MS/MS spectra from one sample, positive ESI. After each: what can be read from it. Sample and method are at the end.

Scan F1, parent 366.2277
349.2019 999 C20H29O5+ (loss of NH3)
349.1643 751
331.1909 901 C20H27O4+ (loss of H2O + NH3)
331.1539 811
313.1803 546 C20H25O3+ (loss of 2 H2O + NH3)
304.2277 411 C19H30NO2+ (loss of CH2O3)
303.1958 317 C19H27O3+ (loss of CH5NO2)
303.1591 395 C18H23O4+ (loss of C2H9NO)
285.1850 536 C19H25O2+ (loss of CH7NO3)
86.0966 426
Result: Ion formula C20H32NO5+; adduct and structure open. Elutes at 7.8 min.

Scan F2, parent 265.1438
265.1432 480 precursor
247.1704 95
247.1329 226 C15H19O3+ (loss of H2O)
233.1174 114 C14H17O3+ (loss of CH4O)
219.1382 118 C14H19O2+ (loss of CH2O2)
205.1225 211 C13H17O2+ (loss of C2H4O2)
191.1069 999 C12H15O2+ (loss of C3H6O2)
187.1114 93 C13H15O+ (loss of C2H6O3)
127.0390 149 C6H7O3+
121.1012 86 C9H13+
Result: Ion formula C15H21O4+; adduct and structure open. Elutes at 7.6 min.

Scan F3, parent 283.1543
223.1332 829 C13H19O3+ (loss of C2H4O2)
205.1226 333 C13H17O2+ (loss of C2H6O3)
181.1225 425 C11H17O2+
149.0599 251 C9H9O2+
141.0548 264 C7H9O3+
139.0755 140 C8H11O2+
125.0963 999 C8H13O+
107.0857 489 C8H11+
85.0286 197 C4H5O2+
83.0857 155 C6H11+
Result: Ion formula C15H23O5+; adduct and structure open. Elutes at 7.9 min.

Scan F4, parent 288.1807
253.1437 999 C14H21O4+ (loss of H2O + NH3)
155.0704 408 C8H11O3+
127.0754 54 C7H11O2+
117.0911 537 C6H13O2+
111.0807 20
109.0649 77 C7H9O+
99.0806 780 C6H11O+
81.0701 39
Result: Likely formula C14H22O5 ([M+NH4]+, ion C14H26NO5+). Elutes at 8.1 min.

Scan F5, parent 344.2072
327.1808 85 C17H27O6+ (loss of NH3)
309.1700 801 C17H25O5+ (loss of H2O + NH3)
225.1124 999 C12H17O4+
211.0974 102 C11H15O4+
209.1539 87 C13H21O2+
207.1018 692
179.1069 301 C11H15O2+
169.0499 125 C8H9O4+
165.0913 489 C10H13O2+
99.0806 78 C6H11O+
Result: Likely formula C17H26O6 ([M+NH4]+, ion C17H30NO6+). Elutes at 7.7 min.

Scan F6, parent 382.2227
365.1962 673 C20H29O6+ (loss of NH3)
365.1587 267
365.0255 318
347.1858 999 C20H27O5+ (loss of H2O + NH3)
329.1749 539 C20H25O4+ (loss of 2 H2O + NH3)
319.1909 647 C19H27O4+ (loss of CH5NO2)
319.1539 428 C18H23O5+ (loss of C2H9NO)
307.1544 801 C17H23O5+ (loss of C3H9NO)
301.1800 442 C19H25O3+ (loss of CH7NO3)
287.1642 250 C18H23O3+ (loss of C2H9NO3)
Result: Likely formula C20H28O6 ([M+NH4]+, ion C20H32NO6+). Elutes at 7.8 min.

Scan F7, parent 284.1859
267.1595 244 C15H23O4+ (loss of NH3)
239.1281 540 C13H19O4+ (loss of C2H7N)
224.1366 610
206.1259 250
182.1259 277
179.1070 999 C11H15O2+
126.0996 477
125.0963 437 C8H13O+
108.0890 228
107.0857 225 C8H11+
Result: Likely formula C15H22O4 ([M+NH4]+, ion C15H26NO4+). Elutes at 7.9 min.

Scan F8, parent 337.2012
337.2009 999 precursor
319.1903 113 C19H27O4+ (loss of H2O)
235.1332 855 C14H19O3+
207.1383 155 C13H19O2+
189.1279 107 C13H17O+
153.0911 248 C9H13O2+
151.0755 332 C9H11O2+
133.1014 124 C10H13+
99.0442 182 C5H7O2+
97.0285 237 C5H5O2+
Result: Ion formula C19H29O5+; adduct and structure open. Elutes at 7.7 min.

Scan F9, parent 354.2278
337.2018 542 C19H29O5+ (loss of NH3)
337.1649 779
319.1913 999 C19H27O4+ (loss of H2O + NH3)
319.1545 681
305.1395 436
301.1802 549 C19H25O3+ (loss of 2 H2O + NH3)
291.1954 488 C18H27O3+ (loss of CH5NO2)
291.1597 478 C17H23O4+ (loss of C2H9NO)
287.1281 437
273.1849 476 C18H25O2+ (loss of CH7NO3)
Result: Ion formula C19H32NO5+; adduct and structure open. Elutes at 8.2 min.

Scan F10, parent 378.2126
361.1602 210
215.1281 999 C11H19O4+
201.1122 387 C10H17O4+
183.1021 165 C10H15O3+
161.0812 688 C7H13O4+
143.0705 730 C7H11O3+
129.0548 380 C6H9O3+
115.0755 221 C6H11O2+
111.0442 676 C6H7O2+
101.0599 133 C5H9O2+
Result: Likely formula C17H28O8 ([M+NH4]+, ion C17H32NO8+). Class: Carboxylic acids and derivatives. Elutes at 7.8 min.
Possible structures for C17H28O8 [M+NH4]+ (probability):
  0.07 COC(=O)CCCCC(=O)OCCCCOC(=O)CCCCC(=O)O (in silico)
  0.04 O=C(O)CCCCCC(=O)OCCCCOC(=O)CCCCC(=O)O (in silico)
  0.89 none of these

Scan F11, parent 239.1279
239.1280 984 precursor
207.1018 999 C12H15O3+ (loss of CH4O)
193.1225 640 C12H17O2+ (loss of CH2O2)
180.1146 355 C11H16O2+•
179.1069 335 C11H15O2+ (loss of C2H4O2)
165.0912 706 C10H13O2+ (loss of C3H6O2)
163.1120 221 C11H15O+ (loss of C2H4O3)
161.0963 216 C11H13O+ (loss of C2H6O3)
151.1120 283 C10H15O+ (loss of C3H4O3)
133.1013 229 C10H13+
Result: Ion formula C13H19O4+; adduct and structure open. Elutes at 7.8 min.

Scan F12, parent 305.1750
305.1753 999 precursor
287.1645 526 C18H23O3+ (loss of H2O)
259.1700 319 C17H23O2+ (loss of CH2O2)
247.1332 191 C15H19O3+ (loss of C3H6O)
245.1545 233 C16H21O2+ (loss of C2H4O2)
189.0910 161 C12H13O2+
181.0862 394 C10H13O3+
177.1278 477 C12H17O+
163.0753 148 C10H11O2+
159.1171 180 C12H15+
Result: Ion formula C18H25O4+; adduct and structure open. Elutes at 7.6 min.

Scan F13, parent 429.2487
411.2382 287 C22H35O7+ (loss of H2O)
355.1754 75 C18H27O7+ (loss of C4H10O)
293.1750 276 C17H25O4+
265.1803 37
237.1125 999 C13H17O4+
219.1019 57 C13H15O3+
209.1174 531 C12H17O3+
191.1068 78 C12H15O2+
181.0497 143 C9H9O4+
153.0549 61 C8H9O3+
Result: Ion formula C22H37O8+; adduct and structure open. Elutes at 8.1 min.

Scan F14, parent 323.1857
323.1849 936 precursor
306.1773 246
305.1754 951 C18H25O4+ (loss of H2O)
287.1639 264 C18H23O3+ (loss of 2 H2O)
277.1822 198
261.1856 999 C17H25O2+ (loss of CH2O3)
259.1695 261 C17H23O2+ (loss of CH2O2 + H2O)
245.1540 287 C16H21O2+ (loss of C2H6O3)
187.1123 313 C13H15O+
177.1279 246 C12H17O+
Result: Ion formula C18H27O5+; adduct and structure open. Elutes at 8.2 min.

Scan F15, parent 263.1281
245.1539 142
245.1176 741 C15H17O3+ (loss of H2O)
227.1071 293 C15H15O2+ (loss of 2 H2O)
217.1228 430 C14H17O2+ (loss of CH2O2)
207.1018 172 C12H15O3+ (loss of C3H4O)
203.1069 999 C13H15O2+ (loss of C2H4O2)
189.0913 329 C12H13O2+ (loss of C3H6O2)
161.0963 189 C11H13O+
151.0757 166 C9H11O2+
147.0807 206 C10H11O+
Result: Ion formula C15H19O4+; adduct and structure open. Elutes at 8.0 min.

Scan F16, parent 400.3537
400.3546 216 precursor
382.3431 36
339.3012 252 C20H39N2O2+ (loss of C2H7NO)
214.1805 999 C12H24NO2+
170.1542 581 C10H20NO+
109.0651 33
Result: Likely formula C22H45N3O3 ([M+H]+, ion C22H46N3O3+). Class: Fatty Acyls. Elutes at 8.1 min.
Possible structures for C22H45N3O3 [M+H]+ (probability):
  0.21 CCCCCCCC(=O)NCCN(CCO)CCNC(=O)CCCCCCC
  0.03 CCCCCCCC(=O)NCCNCCN(CCO)C(=O)CCCCCCC (in silico)
  0.76 none of these

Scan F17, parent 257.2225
257.2226 305 precursor
225.1679 181
216.2322 147
198.2213 212 C13H28N+ (loss of CHNO2)
193.1589 90 C13H21O+ (loss of CH8N2O)
184.0968 101
156.1386 799 C9H18NO+
130.1591 155 C8H20N+
128.0707 999 C6H10NO2+
84.0810 627 C5H10N+
Result: Ion formula C14H29N2O2+; adduct and structure open. Another ion of the same compound would help confirm this. Elutes at 8.0 min.

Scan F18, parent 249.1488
249.1488 255 precursor
231.1384 44 C15H19O2+ (loss of H2O)
207.1382 87 C13H19O2+ (loss of C2H2O)
189.1278 48 C13H17O+ (loss of C2H4O2)
165.0913 38
153.0912 98 C9H13O2+ (loss of C6H8O)
111.0806 122 C7H11O+
107.0856 56 C8H11+
95.0493 999 C6H7O+
83.0858 67 C6H11+
Result: Ion formula C15H21O3+; adduct and structure open. Elutes at 7.6 min.

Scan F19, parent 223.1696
163.1485 85 C12H19+ (loss of C2H4O2)
163.1120 74 C11H15O+ (loss of C3H8O)
149.0236 112
147.1170 82 C11H15+ (loss of C3H8O2)
145.1013 64 C11H13+ (loss of C3H10O2)
123.1169 60 C9H15+
121.1014 62 C9H13+
107.0856 83 C8H11+
99.0442 999 C5H7O2+
95.0493 106 C6H7O+
Result: Ion formula C14H23O2+; adduct and structure open. Elutes at 7.7 min.

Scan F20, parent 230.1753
230.1753 101 precursor
212.1647 999 C12H22NO2+ (loss of H2O)
156.1022 249 C8H14NO2+ (loss of C4H10O)
130.1592 69 C8H20N+
100.0394 128 C4H6NO2+
Result: Likely formula C12H23NO3 ([M+H]+, ion C12H24NO3+). Class: Fatty Acyls. Elutes at 7.7 min.
Possible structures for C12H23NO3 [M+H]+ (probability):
  0.32 4-(dibutylamino)-4-oxobutanoic acid, CCCCN(CCCC)C(=O)CCC(=O)O
  0.04 4-(octylamino)-4-oxobutanoic acid, CCCCCCCCNC(=O)CCC(=O)O
  0.04 4-[bis(2-methylpropyl)amino]-4-oxobutanoic acid, CC(C)CN(CC(C)C)C(=O)CCC(=O)O
  0.60 none of these

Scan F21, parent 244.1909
212.1646 999 C12H22NO2+ (loss of CH4O)
194.1541 132 C12H20NO+ (loss of CH6O2)
167.1432 137 C11H19O+ (loss of C2H7NO2)
166.1592 217 C11H20N+ (loss of C2H6O3)
149.1326 300 C11H17+ (loss of C2H9NO3)
121.1013 70 C9H13+
107.0856 69 C8H11+
93.0700 80 C7H9+
83.0857 97 C6H11+
81.0701 81 C6H9+
Result: Ion formula C13H26NO3+; adduct and structure open. Class: Fatty Acyls. Elutes at 8.1 min.

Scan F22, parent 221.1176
221.1174 999 precursor
203.1073 134 C13H15O2+ (loss of H2O)
189.0907 100 C12H13O2+ (loss of CH4O)
179.1069 116 C11H15O2+ (loss of C2H2O)
175.1121 364 C12H15O+ (loss of CH2O2)
165.0906 101 C10H13O2+ (loss of C3H4O)
161.0968 245 C11H13O+ (loss of C2H4O2)
147.1170 102 C11H15+ (loss of C2H2O3)
133.1014 174 C10H13+ (loss of C3H4O3)
119.0858 169 C9H11+
Result: Ion formula C13H17O3+; adduct and structure open. Elutes at 8.2 min.

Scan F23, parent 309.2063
291.1950 21
291.1597 21
155.1068 999 C9H15O2+
137.0962 29
113.0962 421 C7H13O+
111.0805 33
97.0650 197 C6H9O+
95.0856 118 C7H11+
Result: Ion formula C18H29O4+; adduct and structure open. Class: Organooxygen compounds. Elutes at 7.8 min.

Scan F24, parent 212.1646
212.1647 999 precursor
194.1539 211 C12H20NO+ (loss of H2O)
167.1432 198 C11H19O+ (loss of CH3NO)
166.1592 861 C11H20N+ (loss of CH2O2)
149.1327 631 C11H17+ (loss of CH5NO2)
107.0857 197 C8H11+
95.0856 150 C7H11+
93.0700 246 C7H9+
83.0858 326 C6H11+
81.0701 225 C6H9+
Result: Ion formula C12H22NO2+; adduct and structure open. Elutes at 8.1 min.

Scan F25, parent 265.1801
265.1802 999 precursor
233.1540 984 C15H21O2+ (loss of CH4O)
191.1432 818 C13H19O+ (loss of C3H6O2)
189.1276 355 C13H17O+ (loss of C3H8O2)
187.1484 219 C14H19+ (loss of C2H6O3)
149.0963 207 C10H13O+
145.1014 212 C11H13+
135.0806 960 C9H11O+
131.0857 241 C10H11+
97.0650 298 C6H9O+
Result: Ion formula C16H25O3+; adduct and structure open. Elutes at 7.8 min.

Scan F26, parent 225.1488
225.1489 776 precursor
207.1381 905 C13H19O2+ (loss of H2O)
189.1276 597 C13H17O+ (loss of 2 H2O)
165.1276 330 C11H17O+ (loss of C2H4O2)
163.1119 785 C11H15O+ (loss of C2H6O2)
149.0963 927 C10H13O+ (loss of C3H8O2)
147.1169 330 C11H15+ (loss of C2H6O3)
125.0962 265 C8H13O+
121.1013 624 C9H13+
107.0856 999 C8H11+
Result: Likely formula C13H20O3 ([M+H]+, ion C13H21O3+). Elutes at 7.6 min.

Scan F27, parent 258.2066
240.1961 999 C14H26NO2+ (loss of H2O)
222.1857 99 C14H24NO+ (loss of 2 H2O)
194.1905 226 C13H24N+ (loss of CH2O2 + H2O)
181.1222 121 C11H17O2+ (loss of C3H11NO)
177.1638 88 C13H21+ (loss of CH7NO3)
129.0742 78
128.0707 89 C6H10NO2+
121.1013 90 C9H13+
95.0856 109 C7H11+
84.0810 73 C5H10N+
Result: Likely formula C14H27NO3 ([M+H]+, ion C14H28NO3+). Class: Fatty Acyls. Elutes at 7.9 min.
Possible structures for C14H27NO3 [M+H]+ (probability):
  0.12 14-amino-14-oxotetradecanoic acid, NC(=O)CCCCCCCCCCCCC(=O)O (in silico)
  0.06 14-amino-7-oxotetradecanoic acid, NCCCCCCCC(=O)CCCCCC(=O)O
  0.82 none of these

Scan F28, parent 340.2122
323.1854 999 C18H27O5+ (loss of NH3)
322.2379 272
305.1748 573 C18H25O4+ (loss of H2O + NH3)
287.1644 270 C18H23O3+ (loss of 2 H2O + NH3)
277.1802 205 C17H25O3+ (loss of CH5NO2)
261.1853 727 C17H25O2+ (loss of CH5NO3)
259.1695 234 C17H23O2+ (loss of CH7NO3)
222.1210 160
205.1227 330 C13H17O2+
121.1013 221 C9H13+
Result: Likely formula C18H26O5 ([M+NH4]+, ion C18H30NO5+). Elutes at 8.0 min.

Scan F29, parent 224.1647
224.1648 999 precursor
206.1542 868 C13H20NO+ (loss of H2O)
178.1227 59 C11H16NO+ (loss of C2H6O)
164.1072 287 C10H14NO+ (loss of C3H8O)
163.0995 42
152.1071 50 C9H14NO+ (loss of C4H8O)
150.0915 45 C9H12NO+ (loss of C4H10O)
150.0269 394
149.0236 194
136.0759 28
Result: Ion formula C13H22NO2+; adduct and structure open. Elutes at 7.9 min.

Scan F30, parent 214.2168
214.2169 999 precursor
196.2061 39 C13H26N+ (loss of H2O)
137.1327 11 C10H17+ (loss of C3H11NO)
123.1171 34
109.1014 82 C8H13+
100.1123 25 C6H14N+
97.1014 61 C7H13+
95.0857 202 C7H11+
83.0858 73 C6H11+
81.0702 144 C6H9+
Result: Likely formula C13H27NO ([M+H]+, ion C13H28NO+). Elutes at 8.2 min.
Possible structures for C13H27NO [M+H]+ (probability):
  0.23 2-aminotridec-4-en-1-ol, CCCCCCCCC=CCC(N)CO
  0.13 13-aminotridecan-2-one, CC(=O)CCCCCCCCCCCN
  0.08 11-(oxiran-2-yl)undecan-1-amine, NCCCCCCCCCCCC1CO1
  0.56 none of these

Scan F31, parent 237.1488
237.1488 999 precursor
219.1389 712 C14H19O2+ (loss of H2O)
195.1382 520 C12H19O2+ (loss of C2H2O)
191.1432 864 C13H19O+ (loss of CH2O2)
179.1069 561
177.1276 458 C12H17O+ (loss of C2H4O2)
175.1484 366 C13H19+ (loss of CH2O3)
159.1171 386 C12H15+ (loss of C2H6O3)
149.1328 344 C11H17+ (loss of C3H4O3)
107.0857 386 C8H11+
Result: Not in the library, but it fragments like Terrecyclic Acid (C=C1C(=O)CC2C3CCC(C(=O)O)C12CC3(C)C) offset by -12.0000 = -C. Formula C14H20O3, [M+H]+. The link is tentative. Elutes at 8.2 min.

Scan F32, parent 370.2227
334.2017 999 C19H28NO4+ (loss of 2 H2O)
319.1906 737
316.1913 306 C19H26NO3+ (loss of 3 H2O)
301.1802 429
291.1958 306 C18H27O3+ (loss of CH5NO3)
250.1443 337 C14H20NO3+
189.1273 521 C13H17O+
189.0914 296 C12H13O2+
143.1068 309 C8H15O2+
85.0650 885 C5H9O+
Result: Ion formula C19H32NO6+; adduct and structure open. Elutes at 7.8 min.

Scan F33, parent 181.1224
181.1225 999 precursor
163.1120 144 C11H15O+ (loss of H2O)
145.1014 45 C11H13+ (loss of 2 H2O)
139.0755 28 C8H11O2+ (loss of C3H6)
135.1170 176 C10H15+ (loss of CH2O2)
123.0805 22 C8H11O+ (loss of C3H6O)
121.1013 55 C9H13+ (loss of C2H4O2)
107.0857 83 C8H11+ (loss of C3H6O2)
95.0856 44 C7H11+ (loss of C4H6O2)
93.0700 28 C7H9+ (loss of C4H8O2)
Result: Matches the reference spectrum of Dihydroactinidiolide. Formula C11H16O2, ion [M+H]+, structure CC1(C)CCCC2(C)OC(=O)C=C12. Isomers are not excluded. Class: Organoheterocyclic compounds > Benzofurans. Elutes at 7.8 min.

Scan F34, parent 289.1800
289.1804 764 precursor
271.1697 999 C18H23O2+ (loss of H2O)
253.1589 274 C18H21O+ (loss of 2 H2O)
243.1748 230 C17H23O+ (loss of CH2O2)
229.1591 335 C16H21O+ (loss of C2H4O2)
215.1434 265 C15H19O+ (loss of C3H6O2)
187.1119 442 C13H15O+
159.1170 263 C12H15+
133.1014 191 C10H13+
83.0494 229 C5H7O+
Result: Ion formula C18H25O3+; adduct and structure open. Elutes at 7.6 min.

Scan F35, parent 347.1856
347.1848 999 precursor
329.1745 274 C20H25O4+ (loss of H2O)
301.1803 115 C19H25O3+ (loss of CH2O2)
291.1233 469 C16H19O5+ (loss of C4H8)
287.1654 114 C18H23O3+ (loss of C2H4O2)
283.1692 102 C19H23O2+ (loss of CH2O2 + H2O)
269.1536 101 C18H21O2+ (loss of C2H6O3)
205.1222 184 C13H17O2+
125.0597 105 C7H9O2+
107.0857 114 C8H11+
Result: Ion formula C20H27O5+; adduct and structure open. Elutes at 8.0 min.

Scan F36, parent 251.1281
251.1273 50 precursor
233.1517 90
233.1175 897 C14H17O3+ (loss of H2O)
206.1544 71
205.1225 945 C13H17O2+ (loss of CH2O2)
191.1071 47 C12H15O2+ (loss of C2H4O2)
177.0908 39
149.0599 999 C9H9O2+
147.1171 41 C11H15+
121.0284 99 C7H5O2+
Result: Likely formula C14H18O4 ([M+H]+, ion C14H19O4+). Class: Organooxygen compounds. Elutes at 7.9 min.
Possible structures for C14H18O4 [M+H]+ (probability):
  0.22 5-(4-ethoxyphenyl)-3-methyl-5-oxopentanoic acid, CCOc1ccc(C(=O)CC(C)CC(=O)O)cc1
  0.17 6-(4-ethoxyphenyl)-6-oxohexanoic acid, CCOc1ccc(C(=O)CCCCC(=O)O)cc1
  0.61 none of these

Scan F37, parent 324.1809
307.1913 702
307.1551 999 C17H23O5+ (loss of NH3)
289.1808 922
289.1447 520 C17H21O4+ (loss of H2O + NH3)
275.1281 208 C16H19O4+ (loss of CH7NO)
271.1704 397
261.1861 270
261.1490 388 C16H21O3+ (loss of CH5NO2)
221.1545 260 C14H21O2+
219.1381 197 C14H19O2+
Result: Likely formula C17H22O5 ([M+NH4]+, ion C17H26NO5+). Elutes at 7.6 min.

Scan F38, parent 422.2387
387.2101 143
245.1387 551 C12H21O5+
201.1124 999 C10H17O4+
187.0968 112 C9H15O4+
169.0863 97 C9H13O3+
143.0707 74 C7H11O3+
129.0547 127 C6H9O3+
115.0756 71 C6H11O2+
111.0443 363 C6H7O2+
83.0494 77 C5H7O+
Result: Likely formula C19H32O9 ([M+NH4]+, ion C19H36NO9+). Elutes at 8.0 min.

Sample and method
Source given for the study: Ocean Environmental Samples
Instrument: Q Exactive
Sample metadata: method: Q Exactive LC-MS
Title: 220420 PlumesBlooms EnvMetabOrbi
